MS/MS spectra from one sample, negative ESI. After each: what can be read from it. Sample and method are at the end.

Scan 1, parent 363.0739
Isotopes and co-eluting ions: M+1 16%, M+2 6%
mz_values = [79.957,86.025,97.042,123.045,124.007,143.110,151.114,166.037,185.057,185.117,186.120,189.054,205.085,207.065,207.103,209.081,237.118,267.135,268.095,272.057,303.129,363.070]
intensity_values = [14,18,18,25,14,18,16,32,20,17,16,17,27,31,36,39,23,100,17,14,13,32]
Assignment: No confident match or formula. It comes off at 187 s. CE 15.

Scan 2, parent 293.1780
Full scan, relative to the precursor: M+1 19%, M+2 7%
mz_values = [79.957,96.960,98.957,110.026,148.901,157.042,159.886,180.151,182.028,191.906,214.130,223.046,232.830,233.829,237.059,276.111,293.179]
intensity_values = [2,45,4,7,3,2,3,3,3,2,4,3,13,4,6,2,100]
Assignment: Likely formula C14H30O4S ([M-H]-, ion C14H29O4S-). Confidence 0.90. It comes off at 497 s. CE 15.
Candidates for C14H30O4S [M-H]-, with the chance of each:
  sodium-tetradecyl-sulfate, CCCCC(CC)CCC(CC(C)C)OS(=O)(=O)O 30%
  Myristyl sulfate, CCCCCCCCCCCCCCOS(=O)(=O)O 19%
  7-methyltridecyl hydrogen sulfate, CCCCCCC(C)CCCCCCOS(=O)(=O)O 7%
  12-methyltridecyl hydrogen sulfate, CC(C)CCCCCCCCCCCOS(=O)(=O)O 6%
  3-methyltridecyl hydrogen sulfate, CCCCCCCCCCC(C)CCOS(=O)(=O)O 3%
  something else 35%
Peaks:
  m/z 293.179 precursor
  m/z 96.960 HO4S-

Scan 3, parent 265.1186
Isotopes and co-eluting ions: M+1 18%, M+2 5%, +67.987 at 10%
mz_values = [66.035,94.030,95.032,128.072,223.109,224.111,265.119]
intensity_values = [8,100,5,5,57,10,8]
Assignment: Likely formula C13H18N2O4 ([M-H]-, ion C13H17N2O4-). Confidence 0.88. It comes off at 216 s. CE 15.
Candidates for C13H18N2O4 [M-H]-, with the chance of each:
  CC(=O)NC(CCCCn1cccc1C=O)C(=O)O (in silico) 19%
  CC(=O)NC(CCCCn1ccccc1=O)C(=O)O (in silico) 3%
  something else 78%
Peaks:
  m/z 265.119 precursor
  m/z 223.109 C11H15N2O3- (loss of C2H2O)
  m/z 128.072 C6H10NO2-
  m/z 94.030 C5H4NO-
  m/z 66.035 C4H4N-

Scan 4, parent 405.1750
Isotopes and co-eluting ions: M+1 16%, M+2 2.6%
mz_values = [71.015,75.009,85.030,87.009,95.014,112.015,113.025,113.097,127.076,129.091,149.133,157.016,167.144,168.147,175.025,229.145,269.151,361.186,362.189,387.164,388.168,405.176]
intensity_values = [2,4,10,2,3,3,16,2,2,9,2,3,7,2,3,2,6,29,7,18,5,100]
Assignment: Ion formula probably C18H29O10-. Confidence 0.79. It comes off at 284 s. CE 15.
Peaks:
  m/z 405.176 precursor
  m/z 387.164 C18H27O9- (loss of H2O)
  m/z 361.186 C17H29O8- (loss of CO2)
  m/z 229.145 C12H21O4-
  m/z 175.025 C6H7O6-
  m/z 167.144 C11H19O-
  m/z 157.016 C6H5O5-
  m/z 149.133 C11H17-
  m/z 129.091 C7H13O2-
  m/z 127.076 C7H11O2-
  m/z 113.097 C7H13O-
  m/z 113.025 C5H5O3-
  m/z 95.014 C5H3O2-
  m/z 87.009 C3H3O3-
  m/z 85.030 C4H5O2-
  m/z 75.009 C2H3O3-
  m/z 71.015 C3H3O2-

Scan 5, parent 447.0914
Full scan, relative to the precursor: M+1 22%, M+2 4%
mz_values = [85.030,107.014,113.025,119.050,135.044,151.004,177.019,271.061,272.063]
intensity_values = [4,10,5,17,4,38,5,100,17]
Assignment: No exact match. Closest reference: Luteolin 3'-o-glucuronide, O=C(O)C1OC(Oc2cc(-c3cc(=O)c4c(O)cc(O)cc4o3)ccc2O)C(O)C(O)C1O ([M-H]- 461.0725), shifted by -13.9793 (+H2 -O). Ion C21H19O11-, neutral C21H20O11. Likely change: a carbonyl reduced to CH2. The link is tentative. It comes off at 243 s. CE 15.
Peaks:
  m/z 271.061 C15H11O5-
  m/z 135.044 C8H7O2-
  m/z 119.050 C8H7O-
  m/z 113.025 C5H5O3-
  m/z 85.030 C4H5O2-

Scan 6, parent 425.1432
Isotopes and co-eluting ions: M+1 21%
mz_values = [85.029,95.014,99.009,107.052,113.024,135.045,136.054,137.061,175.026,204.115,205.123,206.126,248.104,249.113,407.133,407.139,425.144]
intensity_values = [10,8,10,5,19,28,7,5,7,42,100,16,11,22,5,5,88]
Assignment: Likely formula C20H26O10 ([M-H]-, ion C20H25O10-). Confidence 0.94. It comes off at 247 s. CE 15.
Candidates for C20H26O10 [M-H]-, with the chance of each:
  delta-CEHC glucuronide, Cc1cc(OC2OC(C(=O)O)C(O)C(O)C2O)cc2c1OC(C)(CCC(=O)O)CC2 43%
  CC(=CCC(=O)O)CCc1cc(O)c(C)cc1OC1OC(C(=O)O)C(O)C(O)C1O (in silico) 4%
  something else 53%
Peaks:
  m/z 425.144 precursor
  m/z 407.133 C20H23O9- (loss of H2O)
  m/z 249.113 C14H17O4-
  m/z 205.123 C13H17O2-
  m/z 175.026 C6H7O6-
  m/z 137.061 C8H9O2-
  m/z 135.045 C8H7O2-
  m/z 113.024 C5H5O3-
  m/z 107.052 C7H7O-
  m/z 99.009 C4H3O3-
  m/z 95.014 C5H3O2-
  m/z 85.029 C4H5O2-

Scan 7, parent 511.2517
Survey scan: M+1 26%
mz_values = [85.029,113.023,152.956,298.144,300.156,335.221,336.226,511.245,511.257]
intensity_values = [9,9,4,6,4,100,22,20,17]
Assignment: Likely formula C26H40O10 ([M-H]-, ion C26H39O10-). Confidence 0.92. It comes off at 390 s. CE 15.
Peaks:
  m/z 511.257 precursor
  m/z 335.221 C20H31O4-
  m/z 85.029 C4H5O2-

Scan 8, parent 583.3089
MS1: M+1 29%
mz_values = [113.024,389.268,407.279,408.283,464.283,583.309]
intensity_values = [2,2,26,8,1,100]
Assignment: Likely formula C30H48O11 ([M-H]-, ion C30H47O11-). Confidence 0.94. It comes off at 410 s. CE 15.
Candidates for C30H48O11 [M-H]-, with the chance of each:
  hyocholoyl-24-O-(beta-glucuronate), CC(CCC(=O)OC1OC(C(=O)O)C(O)C(O)C1O)C1CCC2C3C(O)C(O)C4CC(O)CCC4(C)C3CCC12C 15%
  choloyl-24-O-(beta-glucuronate), CC(CCC(=O)OC1OC(C(=O)O)C(O)C(O)C1O)C1CCC2C3C(O)CC4CC(O)CCC4(C)C3CC(O)C12C 9%
  something else 76%
Peaks:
  m/z 583.309 precursor
  m/z 407.279 C24H39O5-
  m/z 389.268 C24H37O4-
  m/z 113.024 C5H5O3-

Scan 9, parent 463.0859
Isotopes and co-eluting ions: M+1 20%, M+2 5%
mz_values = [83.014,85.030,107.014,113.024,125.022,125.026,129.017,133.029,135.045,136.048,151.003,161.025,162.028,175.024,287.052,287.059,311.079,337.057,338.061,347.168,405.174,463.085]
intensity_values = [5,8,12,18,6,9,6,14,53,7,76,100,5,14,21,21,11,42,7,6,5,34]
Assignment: Likely formula C21H20O12 ([M-H]-, ion C21H19O12-). Confidence 0.94. It comes off at 260 s. CE 15.
Candidates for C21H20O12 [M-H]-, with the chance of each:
  eriodictoyl-7-O-beta-D-glucopyranosiduronic acid, O=C1CC(c2ccc(O)c(O)c2)Oc2cc(OC3OC(C(=O)O)C(O)C(O)C3O)cc(O)c21 14%
  something else 86%
Peaks:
  m/z 463.085 precursor
  m/z 337.057 C15H13O9-
  m/z 311.079 C14H15O8-
  m/z 287.059 C15H11O6-
  m/z 175.024 C6H7O6-
  m/z 161.025 C9H5O3-
  m/z 135.045 C8H7O2-
  m/z 133.029 C8H5O2-
  m/z 113.024 C5H5O3-
  m/z 85.030 C4H5O2-
  m/z 83.014 C4H3O2-

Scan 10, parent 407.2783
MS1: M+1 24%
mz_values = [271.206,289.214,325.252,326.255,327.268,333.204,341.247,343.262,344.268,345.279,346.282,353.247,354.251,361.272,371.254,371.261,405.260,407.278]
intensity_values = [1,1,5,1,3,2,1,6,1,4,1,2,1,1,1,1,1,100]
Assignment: The ion is C24H39O5-. Class: Steroids and steroid derivatives. Confidence 0.98. It comes off at 414 s. CE 15.
Peaks:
  m/z 407.278 precursor
  m/z 371.261 C24H35O3- (loss of 2 H2O)
  m/z 353.247 C24H33O2- (loss of 3 H2O)
  m/z 345.279 C23H37O2- (loss of CH2O3)
  m/z 343.262 C23H35O2- (loss of CH2O2 + H2O)
  m/z 341.247 C23H33O2- (loss of CH6O3)
  m/z 327.268 C23H35O- (loss of CH4O4)
  m/z 325.252 C23H33O- (loss of CH6O4)
  m/z 271.206 C19H27O-

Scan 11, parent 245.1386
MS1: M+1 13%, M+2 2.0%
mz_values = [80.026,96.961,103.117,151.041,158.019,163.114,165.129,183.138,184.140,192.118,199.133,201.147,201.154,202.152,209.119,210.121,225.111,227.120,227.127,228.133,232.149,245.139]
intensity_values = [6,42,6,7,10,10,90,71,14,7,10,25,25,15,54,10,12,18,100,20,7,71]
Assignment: The ion is C12H21O5-. Confidence 0.99. It comes off at 288 s. CE 15.
Peaks:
  m/z 245.139 precursor
  m/z 227.127 C12H19O4- (loss of H2O)
  m/z 209.119 C12H17O3- (loss of 2 H2O)
  m/z 199.133 C11H19O3- (loss of CH2O2)
  m/z 183.138 C11H19O2- (loss of CH2O3)
  m/z 165.129 C11H17O- (loss of CH4O4)
  m/z 163.114 C11H15O- (loss of CH6O4)

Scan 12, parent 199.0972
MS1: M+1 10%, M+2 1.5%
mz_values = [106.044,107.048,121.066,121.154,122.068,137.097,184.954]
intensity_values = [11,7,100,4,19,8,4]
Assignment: Likely formula C10H16O4 ([M-H]-, ion C10H15O4-). Confidence 0.98. It comes off at 293 s. CE 15.
Peaks:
  m/z 137.097 C9H13O- (loss of CH2O3)
  m/z 121.066 C8H9O- (loss of C2H6O3)

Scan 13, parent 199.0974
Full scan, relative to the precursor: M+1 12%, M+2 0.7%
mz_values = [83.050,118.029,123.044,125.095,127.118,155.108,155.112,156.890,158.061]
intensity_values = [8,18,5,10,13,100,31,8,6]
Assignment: Likely formula C10H16O4 ([M-H]-, ion C10H15O4-). Confidence 0.90. It comes off at 341 s. CE 15.
Peaks:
  m/z 155.108 C9H15O2- (loss of CO2)
  m/z 83.050 C5H7O-

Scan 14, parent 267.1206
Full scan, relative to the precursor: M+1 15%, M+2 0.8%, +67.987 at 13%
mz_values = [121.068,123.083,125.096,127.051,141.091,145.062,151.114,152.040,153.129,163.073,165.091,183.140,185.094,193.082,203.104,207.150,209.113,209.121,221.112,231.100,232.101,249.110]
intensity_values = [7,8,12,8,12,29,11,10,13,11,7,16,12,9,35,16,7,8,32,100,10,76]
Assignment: The ion is C12H20NaO5-. Another ion of the same compound would help confirm this. Confidence 0.93. It comes off at 289 s. CE 15.
Peaks:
  m/z 249.110 C12H18NaO4- (loss of H2O)
  m/z 203.104 C11H16NaO2- (loss of CH2O2 + H2O)
  m/z 183.140 C11H19O2- (loss of CHNaO3)
  m/z 163.073 C8H12NaO2-
  m/z 153.129 C10H17O-
  m/z 151.114 C10H15O-
  m/z 145.062 C8H10NaO-
  m/z 141.091 C8H13O2-
  m/z 125.096 C6H14NaO-
  m/z 123.083 C8H11O-

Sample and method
Acquired on: Waters SYNAPT G2-S
